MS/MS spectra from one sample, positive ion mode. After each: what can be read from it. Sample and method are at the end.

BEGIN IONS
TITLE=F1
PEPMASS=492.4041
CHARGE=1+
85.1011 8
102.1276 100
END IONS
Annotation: Tentative composition C30H54NO4+. Confidence 0.81. RT = 1023 s Collision energy 30.

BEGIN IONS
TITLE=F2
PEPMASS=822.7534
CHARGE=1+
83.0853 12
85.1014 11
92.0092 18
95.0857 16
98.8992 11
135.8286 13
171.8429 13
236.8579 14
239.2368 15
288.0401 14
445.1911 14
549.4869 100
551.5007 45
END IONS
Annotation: Assigned ions: 551.5007 C35H67O4+, 549.4869 C35H65O4+, 239.2368 C16H31O+, 95.0857 C7H11+. triacylglycerol; TG 48:1; C51H96O6; [M+NH4]+. RT = 1027 s Collision energy 30.

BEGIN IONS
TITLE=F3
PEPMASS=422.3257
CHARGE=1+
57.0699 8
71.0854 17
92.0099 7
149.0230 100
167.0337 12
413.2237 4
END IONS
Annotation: Fragment formulas: 167.0337 C8H7O4+, 149.0230 C8H5O3+, 71.0854 C5H11+, 57.0699 C4H9+. Likely formula C25H40O4 ([M+NH4]+, ion C25H44NO4+). Confidence 0.93. RT = 1028 s Collision energy 30.

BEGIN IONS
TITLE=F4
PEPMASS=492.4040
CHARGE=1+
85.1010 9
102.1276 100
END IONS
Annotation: Tentative composition C30H54NO4+. Confidence 0.81. RT = 1030 s Collision energy 30.

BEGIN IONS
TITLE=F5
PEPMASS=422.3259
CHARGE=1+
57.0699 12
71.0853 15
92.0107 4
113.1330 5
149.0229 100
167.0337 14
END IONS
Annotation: Likely formula C25H40O4 ([M+NH4]+, ion C25H44NO4+). Confidence 0.94. RT = 1034 s Collision energy 30.

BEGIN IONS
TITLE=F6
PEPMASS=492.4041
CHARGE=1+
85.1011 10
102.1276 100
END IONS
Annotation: Tentative composition C30H54NO4+. Confidence 0.81. RT = 1036 s Collision energy 30.

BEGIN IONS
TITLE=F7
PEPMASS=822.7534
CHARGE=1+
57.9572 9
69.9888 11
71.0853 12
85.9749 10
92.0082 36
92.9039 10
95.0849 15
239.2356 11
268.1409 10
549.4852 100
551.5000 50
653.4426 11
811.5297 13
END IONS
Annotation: Assigned ions: 551.5000 C35H67O4+, 549.4852 C35H65O4+. triacylglycerol; TG 48:1; C51H96O6; [M+NH4]+. Only the total of carbons and double bonds is known. RT = 1037 s Collision energy 30.

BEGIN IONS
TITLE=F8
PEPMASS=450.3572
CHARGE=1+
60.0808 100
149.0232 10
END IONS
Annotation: Composition C27H48NO4+; not identified further. Confidence 0.97. RT = 1039 s Collision energy 30.

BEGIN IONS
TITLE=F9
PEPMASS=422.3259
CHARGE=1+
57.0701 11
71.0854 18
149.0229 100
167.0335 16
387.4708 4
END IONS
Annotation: Main product ions: 167.0335 C8H7O4+, 149.0229 C8H5O3+, 71.0854 C5H11+. Likely formula C25H40O4 ([M+NH4]+, ion C25H44NO4+). Confidence 0.93. RT = 1040 s Collision energy 30.

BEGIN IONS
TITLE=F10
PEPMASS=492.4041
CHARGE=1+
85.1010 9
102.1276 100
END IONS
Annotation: Tentative composition C30H54NO4+. Confidence 0.81. RT = 1042 s Collision energy 30.

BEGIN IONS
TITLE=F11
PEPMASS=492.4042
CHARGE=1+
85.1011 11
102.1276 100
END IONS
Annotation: Tentative composition C30H54NO4+. Confidence 0.81. RT = 1048 s Collision energy 30.

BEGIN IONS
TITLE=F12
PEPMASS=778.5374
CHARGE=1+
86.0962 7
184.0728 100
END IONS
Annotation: Assigned ions: 184.0728 C5H15NO4P+, 86.0962 C5H12N+. Level 3: PC 36:6 | C44H76NO8P | [M+H]+. Sum composition; the individual chains are not resolved. RT = 1052 s Collision energy 30.

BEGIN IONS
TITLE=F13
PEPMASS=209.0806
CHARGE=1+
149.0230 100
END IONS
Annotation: Likely formula C11H12O4 ([M+H]+, ion C11H13O4+). Confidence 1.00. RT = 1053 s Collision energy 30.
Ranked candidates for C11H12O4 [M+H]+: 27% 2-propoxycarbonylbenzoic acid, CCCOC(=O)c1ccccc1C(=O)O | 73% other

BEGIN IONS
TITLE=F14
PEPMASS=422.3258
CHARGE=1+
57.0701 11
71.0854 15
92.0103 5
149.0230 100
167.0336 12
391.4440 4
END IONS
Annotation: Assigned ions: 167.0336 C8H7O4+, 149.0230 C8H5O3+, 71.0854 C5H11+, 57.0701 C4H9+. Likely formula C25H40O4 ([M+NH4]+, ion C25H44NO4+). Confidence 0.93. RT = 1054 s Collision energy 30.

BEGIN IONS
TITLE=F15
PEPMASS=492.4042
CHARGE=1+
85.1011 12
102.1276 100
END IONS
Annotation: Tentative composition C30H54NO4+. Confidence 0.81. RT = 1055 s Collision energy 30.

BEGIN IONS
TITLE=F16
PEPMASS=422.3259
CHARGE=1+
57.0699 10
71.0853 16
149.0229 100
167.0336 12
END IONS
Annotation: Fragment formulas: 167.0336 C8H7O4+, 149.0229 C8H5O3+, 71.0853 C5H11+, 57.0699 C4H9+. Likely formula C25H40O4 ([M+NH4]+, ion C25H44NO4+). Confidence 0.94. RT = 1060 s Collision energy 30.

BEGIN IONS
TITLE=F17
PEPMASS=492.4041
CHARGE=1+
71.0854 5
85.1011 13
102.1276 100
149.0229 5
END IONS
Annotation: Fragment formulas: 149.0229 C8H5O3+, 85.1011 C6H13+, 71.0854 C5H11+. Tentative composition C30H54NO4+. Confidence 0.81. RT = 1061 s Collision energy 30.

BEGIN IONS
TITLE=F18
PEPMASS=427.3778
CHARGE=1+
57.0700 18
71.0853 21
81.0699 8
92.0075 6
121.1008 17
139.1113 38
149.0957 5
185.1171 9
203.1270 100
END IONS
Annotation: Fragment formulas: 203.1270 C10H19O4+, 185.1171 C10H17O3+, 139.1113 C9H15O+, 121.1008 C9H13+, 71.0853 C5H11+, 57.0700 C4H9+. Likely formula C26H50O4 ([M+H]+, ion C26H51O4+). Confidence 0.96. RT = 1065 s Collision energy 30.
Ranked candidates for C26H50O4 [M+H]+: 11% bis (2ethylhexyl) sebacate, CCCCC(CC)COC(=O)CCCCCCCCC(=O)OCC(CC)CCCC | 8% Dioctyl sebacate, CCCCCCCCOC(=O)CCCCCCCCC(=O)OCCCCCCCC | 81% other

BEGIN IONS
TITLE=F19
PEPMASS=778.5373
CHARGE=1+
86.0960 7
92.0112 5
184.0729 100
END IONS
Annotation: Fragments: 184.0729 C5H15NO4P+, 86.0960 C5H12N+. phosphatidylcholine; PC 36:6; C44H76NO8P; [M+H]+. Sum composition; the individual chains are not resolved. RT = 1065 s Collision energy 30.

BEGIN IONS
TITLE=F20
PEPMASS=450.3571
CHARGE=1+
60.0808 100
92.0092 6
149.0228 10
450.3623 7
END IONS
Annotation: Composition C27H48NO4+; not identified further. Confidence 0.97. RT = 1066 s Collision energy 30.

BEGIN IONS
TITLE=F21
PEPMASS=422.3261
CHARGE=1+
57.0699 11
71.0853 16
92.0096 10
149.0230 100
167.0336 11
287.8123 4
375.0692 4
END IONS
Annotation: Assigned ions: 167.0336 C8H7O4+, 149.0230 C8H5O3+, 71.0853 C5H11+, 57.0699 C4H9+. Likely formula C25H40O4 ([M+NH4]+, ion C25H44NO4+). Confidence 0.93. RT = 1067 s Collision energy 30.

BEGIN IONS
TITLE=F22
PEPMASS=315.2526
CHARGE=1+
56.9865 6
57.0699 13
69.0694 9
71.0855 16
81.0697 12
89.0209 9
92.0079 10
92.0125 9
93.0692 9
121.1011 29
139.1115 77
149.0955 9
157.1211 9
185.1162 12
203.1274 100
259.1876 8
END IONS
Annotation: Assigned ions: 203.1274 C10H19O4+, 139.1115 C9H15O+. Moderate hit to Dibutyl sebacate, CCCCOC(=O)CCCCCCCCC(=O)OCCCC; C18H34O4 as [M+H]+. The formula is firmer than the structure. RT = 1067 s Collision energy 30.

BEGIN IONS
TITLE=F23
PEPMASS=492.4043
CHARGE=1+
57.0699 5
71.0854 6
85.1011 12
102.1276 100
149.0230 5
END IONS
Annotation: Fragment formulas: 149.0230 C8H5O3+, 85.1011 C6H13+, 71.0854 C5H11+, 57.0699 C4H9+. Tentative composition C30H54NO4+. Confidence 0.81. RT = 1067 s Collision energy 30.

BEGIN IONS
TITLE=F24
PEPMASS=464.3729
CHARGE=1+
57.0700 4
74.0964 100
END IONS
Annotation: Main product ions: 74.0964 C4H12N+, 57.0700 C4H9+. Tentative composition C28H50NO4+. Confidence 0.78. RT = 1068 s Collision energy 30.

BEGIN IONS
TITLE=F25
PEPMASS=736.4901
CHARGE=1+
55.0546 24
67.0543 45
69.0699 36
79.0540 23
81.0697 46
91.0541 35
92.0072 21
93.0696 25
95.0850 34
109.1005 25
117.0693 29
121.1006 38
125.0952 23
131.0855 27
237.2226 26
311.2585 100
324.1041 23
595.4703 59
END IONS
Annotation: Peaks explained: 311.2585 C19H35O3+, 121.1006 C9H13+, 91.0541 C7H7+, 81.0697 C6H9+, 69.0699 C5H9+, 67.0543 C5H7+. Lipid: PE 36:6 (C41H70NO8P, [M+H]+). RT = 1070 s Collision energy 30.

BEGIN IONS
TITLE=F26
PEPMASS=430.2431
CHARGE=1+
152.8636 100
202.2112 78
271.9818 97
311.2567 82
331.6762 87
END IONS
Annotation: Unassigned. RT = 1070 s Collision energy 30.

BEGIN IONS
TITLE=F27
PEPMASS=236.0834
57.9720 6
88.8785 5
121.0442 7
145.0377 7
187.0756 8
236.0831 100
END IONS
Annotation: Unknown. RT = 1072 s Collision energy 30.

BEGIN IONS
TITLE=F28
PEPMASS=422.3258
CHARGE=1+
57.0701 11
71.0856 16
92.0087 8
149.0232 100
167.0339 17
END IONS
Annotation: Assigned ions: 167.0339 C8H7O4+, 149.0232 C8H5O3+. Likely formula C25H40O4 ([M+NH4]+, ion C25H44NO4+). Likely class: Benzene and substituted derivatives. Confidence 0.94. RT = 1074 s Collision energy 30.

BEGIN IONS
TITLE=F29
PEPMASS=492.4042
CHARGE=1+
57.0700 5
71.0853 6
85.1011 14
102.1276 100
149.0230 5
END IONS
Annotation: Fragments: 149.0230 C8H5O3+, 85.1011 C6H13+, 71.0853 C5H11+, 57.0700 C4H9+. Tentative composition C30H54NO4+. Confidence 0.81. RT = 1074 s Collision energy 30.

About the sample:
Organism or sample type: Mus musculus
Instrument: Thermo Q Exactive Orbitrap
Sample metadata: treatment: iso-FA 16:0[D7] tracer; cobalamin: 500 nM; strain: 3T3-L1; material: differentiated adipocytes (cultured cells); time: 96 h; genotype: Bckdha knockout; dose: 100 uM
Study: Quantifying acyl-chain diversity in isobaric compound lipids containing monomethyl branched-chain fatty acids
